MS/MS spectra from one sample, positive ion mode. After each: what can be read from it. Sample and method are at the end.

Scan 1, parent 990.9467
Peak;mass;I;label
1;549.625;53;
2;551.550;30;
3;577.538;649;
4;605.584;595;
5;633.718;53;
6;661.752;40;
7;663.763;134;
8;689.647;665;C45H85O4+
9;691.698;999;C46H91O3+
10;692.431;30;
11;717.715;756;C48H93O3+
12;719.825;88;
13;745.801;35;
14;905.733;24;
15;973.887;152;
Ion formula probably C63H124NO6+. tR 1834 s.

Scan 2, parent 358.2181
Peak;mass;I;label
1;105.070;21;
2;235.113;304;C17H15O+
3;253.123;21;
4;313.160;999;C23H21O+ (C2H7N lost)
5;358.218;70;C25H28NO+ (precursor)
Ion formula probably C25H28NO+. tR 321 s.

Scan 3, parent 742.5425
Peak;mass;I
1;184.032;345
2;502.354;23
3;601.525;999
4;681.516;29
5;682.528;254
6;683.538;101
phosphatidylethanolamine; PE 36:3; C41H76NO8P; [M+H]+. tR 1205 s.

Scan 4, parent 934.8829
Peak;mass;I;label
1;523.480;24;
2;549.483;40;
3;551.542;357;C36H71O3+
4;577.540;267;
5;579.572;346;C38H75O3+
6;605.577;303;
7;607.581;171;
8;633.624;734;
9;635.606;415;
10;661.641;999;
11;663.607;33;
12;689.645;56;C45H85O4+
13;917.019;40;
14;917.891;162;
Ion formula C59H116NO6+; adduct and structure open. Class: Glycerolipids. tR 1772 s.

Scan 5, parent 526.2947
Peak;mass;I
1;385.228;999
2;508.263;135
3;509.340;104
C30H35N7O2, seen as [M+H]+; assigned to Almonertinib, C=CC(=O)Nc1cc(Nc2nccc(-c3cn(C4CC4)c4ccccc34)n2)c(OC)cc1N(C)CCN(C)C. tR 405 s.
Candidates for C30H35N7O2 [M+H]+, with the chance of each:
Almonertinib, C=CC(=O)Nc1cc(Nc2nccc(-c3cn(C4CC4)c4ccccc34)n2)c(OC)cc1N(C)CCN(C)C (0.96)
not listed (0.04)

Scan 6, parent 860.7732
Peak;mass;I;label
1;535.565;29;
2;537.545;29;
3;547.522;58;
4;549.501;83;
5;559.530;27;
6;561.511;940;C33H69O6+
7;563.549;541;
8;573.483;77;
9;575.529;999;C37H69NO3+•
10;577.499;83;
11;587.515;510;
12;589.529;967;
13;591.504;22;
14;601.512;252;
15;603.467;152;
16;605.551;66;C39H73O4+
17;615.549;82;
18;825.751;71;
19;843.167;53;
20;843.792;595;
Ion formula C54H102NO6+; adduct and structure open. tR 1657 s.

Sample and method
Species: Homo sapiens
MS platform: LTQ Orbitrap Velos
Study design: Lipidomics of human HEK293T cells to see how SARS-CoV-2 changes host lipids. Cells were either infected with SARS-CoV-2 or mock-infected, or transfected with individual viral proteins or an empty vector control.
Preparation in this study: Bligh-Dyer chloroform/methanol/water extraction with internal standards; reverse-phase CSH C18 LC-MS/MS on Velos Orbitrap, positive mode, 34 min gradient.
Material: cells
Strain: HEK293T
Time: 48 h
Treatment: viral protein S plasmid
Study: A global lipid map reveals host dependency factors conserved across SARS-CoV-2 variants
